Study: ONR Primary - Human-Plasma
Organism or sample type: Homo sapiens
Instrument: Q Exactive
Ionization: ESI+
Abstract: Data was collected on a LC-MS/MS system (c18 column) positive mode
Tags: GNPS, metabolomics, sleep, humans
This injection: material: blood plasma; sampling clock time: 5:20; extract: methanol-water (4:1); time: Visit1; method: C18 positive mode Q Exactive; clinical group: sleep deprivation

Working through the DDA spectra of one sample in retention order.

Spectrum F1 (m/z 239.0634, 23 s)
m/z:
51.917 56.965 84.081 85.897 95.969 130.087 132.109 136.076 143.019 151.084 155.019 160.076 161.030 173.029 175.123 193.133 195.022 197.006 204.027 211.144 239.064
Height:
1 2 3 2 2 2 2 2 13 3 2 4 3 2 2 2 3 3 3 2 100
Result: The ion is C8H12N2NaO5+. Likely class: Carboxylic acids and derivatives. This ion alone may not settle the call.
Peak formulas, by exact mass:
  m/z 239.064 C8H12N2NaO5+ (precursor)
  m/z 151.084 C6H12N2NaO+ (loss of C2O4)
  m/z 130.087 C6H12NO2+
  m/z 84.081 C5H10N+

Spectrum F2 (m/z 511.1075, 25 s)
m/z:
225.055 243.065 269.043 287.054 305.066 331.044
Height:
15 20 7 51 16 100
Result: Ion C22H23O14+; neutral C22H22O14, RDBE 12; structure open.
Peak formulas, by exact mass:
  m/z 331.044 C16H11O8+
  m/z 305.066 C15H13O7+
  m/z 287.054 C15H11O6+
  m/z 269.043 C15H9O5+
  m/z 243.065 C14H11O4+
  m/z 225.055 C14H9O3+

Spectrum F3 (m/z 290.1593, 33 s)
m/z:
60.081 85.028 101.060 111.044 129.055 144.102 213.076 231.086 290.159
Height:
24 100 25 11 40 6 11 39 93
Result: [M+H]+ of CAR 6:1;O2, C13H23NO6; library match, given at the level the spectrum supports. (acylcarnitine).
Peak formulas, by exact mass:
  m/z 290.159 C13H24NO6+ (precursor)
  m/z 231.086 C10H15O6+ (loss of C3H9N)
  m/z 213.076 C10H13O5+ (loss of C3H11NO)
  m/z 144.102 C7H14NO2+
  m/z 129.055 C6H9O3+
  m/z 111.044 C6H7O2+
  m/z 101.060 C5H9O2+
  m/z 85.028 C4H5O2+
  m/z 60.081 C3H10N+

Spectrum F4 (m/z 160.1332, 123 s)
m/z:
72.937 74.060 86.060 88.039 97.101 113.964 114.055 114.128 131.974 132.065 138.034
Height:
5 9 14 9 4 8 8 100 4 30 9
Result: The ion is C8H18NO2+. Likely class: Carboxylic acids and derivatives.
Peak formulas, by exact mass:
  m/z 114.128 C7H16N+ (loss of CH2O2)
  m/z 97.101 C7H13+ (loss of CH5NO2)
  m/z 88.039 C3H6NO2+ (loss of C5H12)
  m/z 86.060 C4H8NO+ (loss of C4H10O)
  m/z 74.060 C3H8NO+ (loss of C5H10O)

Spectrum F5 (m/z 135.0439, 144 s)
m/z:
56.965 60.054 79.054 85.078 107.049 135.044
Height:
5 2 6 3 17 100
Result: Ion C8H7O2+, likely [M+H]+ of C8H6O2; structure open.
Possible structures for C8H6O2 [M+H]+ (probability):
  Phthalaldehyde, O=Cc1ccccc1C=O: 11%
  other: 89%
Peak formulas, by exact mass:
  m/z 135.044 C8H7O2+ (precursor)
  m/z 107.049 C7H7O+ (loss of CO)
  m/z 79.054 C6H7+ (loss of C2O2)

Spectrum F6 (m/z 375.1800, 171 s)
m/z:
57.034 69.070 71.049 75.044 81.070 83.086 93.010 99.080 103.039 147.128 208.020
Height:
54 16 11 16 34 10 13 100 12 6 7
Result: C21H27O6+ fits the precursor and fragments; [M+H]+ of C21H26O6. Structure not assigned.
Peak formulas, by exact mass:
  m/z 103.039 C4H7O3+
  m/z 99.080 C6H11O+
  m/z 83.086 C6H11+
  m/z 81.070 C6H9+
  m/z 75.044 C3H7O2+
  m/z 71.049 C4H7O+
  m/z 69.070 C5H9+
  m/z 57.034 C3H5O+

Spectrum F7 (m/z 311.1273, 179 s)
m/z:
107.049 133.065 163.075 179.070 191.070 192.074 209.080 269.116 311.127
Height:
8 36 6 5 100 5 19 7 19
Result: The ion is C19H19O4+.
Peak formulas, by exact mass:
  m/z 311.127 C19H19O4+ (precursor)
  m/z 269.116 C17H17O3+ (loss of C2H2O)
  m/z 209.080 C11H13O4+
  m/z 191.070 C11H11O3+
  m/z 179.070 C10H11O3+
  m/z 163.075 C10H11O2+
  m/z 133.065 C9H9O+
  m/z 107.049 C7H7O+

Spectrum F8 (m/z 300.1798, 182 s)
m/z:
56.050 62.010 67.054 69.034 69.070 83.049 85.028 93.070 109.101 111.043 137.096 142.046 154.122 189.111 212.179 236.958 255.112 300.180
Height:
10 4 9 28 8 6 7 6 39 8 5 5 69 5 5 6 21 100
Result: The ion is C15H26NO5+.
Peak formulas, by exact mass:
  m/z 300.180 C15H26NO5+ (precursor)
  m/z 154.122 C9H16NO+
  m/z 137.096 C9H13O+
  m/z 111.043 C6H7O2+
  m/z 109.101 C8H13+
  m/z 93.070 C7H9+
  m/z 85.028 C4H5O2+
  m/z 83.049 C5H7O+
  m/z 69.070 C5H9+
  m/z 69.034 C4H5O+
  m/z 67.054 C5H7+
  m/z 56.050 C3H6N+

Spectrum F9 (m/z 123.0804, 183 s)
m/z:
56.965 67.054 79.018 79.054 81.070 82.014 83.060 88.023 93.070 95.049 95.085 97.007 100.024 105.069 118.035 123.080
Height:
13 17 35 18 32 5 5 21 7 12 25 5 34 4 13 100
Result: Ion C8H11O+, likely [M+H]+ of C8H10O; structure open.
Possible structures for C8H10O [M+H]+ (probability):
  4-Ethylphenol, CCc1ccc(O)cc1: 13%
  1-Phenylethanol, CC(O)c1ccccc1: 5%
  2-Methylbenzyl alcohol, Cc1ccccc1CO: 4%
  2,6-Xylenol, Cc1cccc(C)c1O: 3%
  other: 75%
Peak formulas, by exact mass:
  m/z 123.080 C8H11O+ (precursor)
  m/z 105.069 C8H9+ (loss of H2O)
  m/z 95.085 C7H11+ (loss of CO)
  m/z 95.049 C6H7O+ (loss of C2H4)
  m/z 93.070 C7H9+ (loss of CH2O)
  m/z 81.070 C6H9+ (loss of C2H2O)
  m/z 79.054 C6H7+ (loss of C2H4O)
  m/z 79.018 C5H3O+ (loss of C3H8)
  m/z 67.054 C5H7+ (loss of C3H4O)

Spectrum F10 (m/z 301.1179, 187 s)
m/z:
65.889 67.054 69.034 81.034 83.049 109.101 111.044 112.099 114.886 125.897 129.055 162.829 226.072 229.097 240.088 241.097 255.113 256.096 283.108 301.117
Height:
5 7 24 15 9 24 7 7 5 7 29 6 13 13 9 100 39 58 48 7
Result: The ion is C16H17N2O4+.
Peak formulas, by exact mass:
  m/z 301.117 C16H17N2O4+ (precursor)
  m/z 283.108 C16H15N2O3+ (loss of H2O)
  m/z 256.096 C15H14NO3+ (loss of CH3NO)
  m/z 255.113 C15H15N2O2+ (loss of CH2O2)
  m/z 241.097 C14H13N2O2+ (loss of C2H4O2)
  m/z 229.097 C13H13N2O2+ (loss of C3H4O2)
  m/z 129.055 C6H9O3+
  m/z 111.044 C6H7O2+
  m/z 109.101 C8H13+
  m/z 83.049 C5H7O+
  m/z 81.034 C5H5O+
  m/z 69.034 C4H5O+
  m/z 67.054 C5H7+

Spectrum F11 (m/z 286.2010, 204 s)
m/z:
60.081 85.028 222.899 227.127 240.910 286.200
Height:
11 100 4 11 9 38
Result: Level 3: CAR 8:1 | C15H27NO4 | [M+H]+.
Peak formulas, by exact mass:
  m/z 286.200 C15H28NO4+ (precursor)
  m/z 227.127 C12H19O4+ (loss of C3H9N)
  m/z 85.028 C4H5O2+
  m/z 60.081 C3H10N+

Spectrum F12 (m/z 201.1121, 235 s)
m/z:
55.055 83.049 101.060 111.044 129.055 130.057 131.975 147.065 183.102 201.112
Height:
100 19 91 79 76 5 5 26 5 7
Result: The ion is C10H17O4+.
Peak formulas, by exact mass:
  m/z 201.112 C10H17O4+ (precursor)
  m/z 183.102 C10H15O3+ (loss of H2O)
  m/z 147.065 C6H11O4+ (loss of C4H6)
  m/z 129.055 C6H9O3+ (loss of C4H8O)
  m/z 111.044 C6H7O2+ (loss of C4H10O2)
  m/z 101.060 C5H9O2+
  m/z 83.049 C5H7O+
  m/z 55.055 C4H7+

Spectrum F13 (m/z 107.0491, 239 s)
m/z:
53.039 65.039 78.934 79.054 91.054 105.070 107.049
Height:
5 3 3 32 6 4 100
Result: The ion is C7H7O+.
Peak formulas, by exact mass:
  m/z 107.049 C7H7O+ (precursor)
  m/z 79.054 C6H7+ (loss of CO)
  m/z 65.039 C5H5+ (loss of C2H2O)
  m/z 53.039 C4H5+ (loss of C3H2O)

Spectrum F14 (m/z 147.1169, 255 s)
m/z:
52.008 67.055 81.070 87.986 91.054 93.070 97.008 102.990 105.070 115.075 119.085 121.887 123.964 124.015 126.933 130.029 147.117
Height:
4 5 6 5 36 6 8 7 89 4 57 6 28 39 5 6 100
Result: The ion is C11H15+.
Peak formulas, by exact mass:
  m/z 147.117 C11H15+ (precursor)
  m/z 119.085 C9H11+ (loss of C2H4)
  m/z 105.070 C8H9+ (loss of C3H6)
  m/z 93.070 C7H9+ (loss of C4H6)
  m/z 91.054 C7H7+ (loss of C4H8)
  m/z 81.070 C6H9+ (loss of C5H6)
  m/z 67.055 C5H7+ (loss of C6H8)

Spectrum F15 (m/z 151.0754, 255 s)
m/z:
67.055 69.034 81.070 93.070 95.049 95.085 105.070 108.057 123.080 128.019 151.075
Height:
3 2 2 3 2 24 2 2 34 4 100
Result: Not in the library, but it fragments like 4-Methylcatechol (Cc1ccc(O)c(O)c1) offset by +26.0157 = +C2H2. Ion C9H11O2+, neutral C9H10O2. Probably C2H2 more (two carbons and a double bond); the site is not known. The formula is firmer than the structure.
Peak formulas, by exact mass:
  m/z 151.075 C9H11O2+ (precursor)
  m/z 123.080 C8H11O+ (loss of CO)
  m/z 105.070 C8H9+ (loss of CH2O2)
  m/z 95.085 C7H11+ (loss of C2O2)
  m/z 95.049 C6H7O+ (loss of C3H4O)
  m/z 93.070 C7H9+ (loss of C2H2O2)
  m/z 81.070 C6H9+ (loss of C3H2O2)
  m/z 69.034 C4H5O+ (loss of C5H6O)
  m/z 67.055 C5H7+ (loss of C4H4O2)

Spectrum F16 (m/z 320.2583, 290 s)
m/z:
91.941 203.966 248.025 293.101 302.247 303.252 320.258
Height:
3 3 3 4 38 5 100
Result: The ion is C20H34NO2+.
Possible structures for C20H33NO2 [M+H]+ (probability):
  CC(O)C1CCC2C3CCC4NC(=O)CCC4(C)C3CCC12C: 9%
  CC12CCCC1C1CCC3CC(=O)NC(CO)CC3(C)C1CC2: 3%
  other: 88%
Peak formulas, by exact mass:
  m/z 320.258 C20H34NO2+ (precursor)
  m/z 302.247 C20H32NO+ (loss of H2O)

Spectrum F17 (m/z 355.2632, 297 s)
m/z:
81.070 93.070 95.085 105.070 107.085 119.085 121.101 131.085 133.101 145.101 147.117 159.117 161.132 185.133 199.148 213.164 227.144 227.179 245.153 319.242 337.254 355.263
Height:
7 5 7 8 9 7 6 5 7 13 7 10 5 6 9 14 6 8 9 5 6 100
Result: The ion is C24H35O2+.
Peak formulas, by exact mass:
  m/z 355.263 C24H35O2+ (precursor)
  m/z 319.242 C24H31+ (loss of 2 H2O)
  m/z 245.153 C16H21O2+
  m/z 227.179 C17H23+
  m/z 213.164 C16H21+
  m/z 199.148 C15H19+
  m/z 185.133 C14H17+
  m/z 161.132 C12H17+
  m/z 159.117 C12H15+
  m/z 147.117 C11H15+
  m/z 145.101 C11H13+
  m/z 133.101 C10H13+
  m/z 131.085 C10H11+
  m/z 121.101 C9H13+
  m/z 119.085 C9H11+
  m/z 107.085 C8H11+
  m/z 105.070 C8H9+
  m/z 95.085 C7H11+
  m/z 93.070 C7H9+
  m/z 81.070 C6H9+

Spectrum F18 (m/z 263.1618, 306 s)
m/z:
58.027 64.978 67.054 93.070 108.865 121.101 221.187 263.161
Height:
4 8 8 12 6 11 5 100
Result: The ion is C14H24NaO3+. This ion alone may not settle the call.
Peak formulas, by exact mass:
  m/z 263.161 C14H24NaO3+ (precursor)
  m/z 121.101 C9H13+
  m/z 93.070 C7H9+
  m/z 67.054 C5H7+

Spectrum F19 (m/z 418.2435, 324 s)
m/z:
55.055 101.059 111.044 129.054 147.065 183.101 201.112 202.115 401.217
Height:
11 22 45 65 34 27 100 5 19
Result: The ion is C20H36NO8+.
Peak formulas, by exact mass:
  m/z 401.217 C20H33O8+ (loss of NH3)
  m/z 201.112 C10H17O4+
  m/z 183.101 C10H15O3+
  m/z 147.065 C6H11O4+
  m/z 129.054 C6H9O3+
  m/z 111.044 C6H7O2+
  m/z 101.059 C5H9O2+
  m/z 55.055 C4H7+

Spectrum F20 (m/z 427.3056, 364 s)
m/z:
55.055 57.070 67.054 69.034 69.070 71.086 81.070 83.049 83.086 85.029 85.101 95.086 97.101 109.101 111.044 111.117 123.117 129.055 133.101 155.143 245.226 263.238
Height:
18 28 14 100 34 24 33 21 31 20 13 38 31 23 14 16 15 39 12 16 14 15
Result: The ion is C24H43O6+. Likely class: Fatty Acyls.
Possible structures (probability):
  CCCCCC=CCC=CCCCCCCCC(=O)OC(CO)C1OCC(O)C1O as [M+H]+: 9%
  CCCCCCC(O)CC=CCCCCCCCC(=O)OC(CO)C1OCC(O)C1O as [M+H-H2O]+: 4%
  other: 87%
Peak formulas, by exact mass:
  m/z 245.226 C18H29+
  m/z 155.143 C10H19O+
  m/z 133.101 C10H13+
  m/z 129.055 C6H9O3+
  m/z 123.117 C9H15+
  m/z 111.117 C8H15+
  m/z 111.044 C6H7O2+
  m/z 109.101 C8H13+
  m/z 97.101 C7H13+
  m/z 95.086 C7H11+
  m/z 85.101 C6H13+
  m/z 85.029 C4H5O2+
  m/z 83.086 C6H11+
  m/z 83.049 C5H7O+
  m/z 81.070 C6H9+
  m/z 71.086 C5H11+
  m/z 69.070 C5H9+
  m/z 69.034 C4H5O+
  m/z 67.054 C5H7+
  m/z 57.070 C4H9+
  m/z 55.055 C4H7+
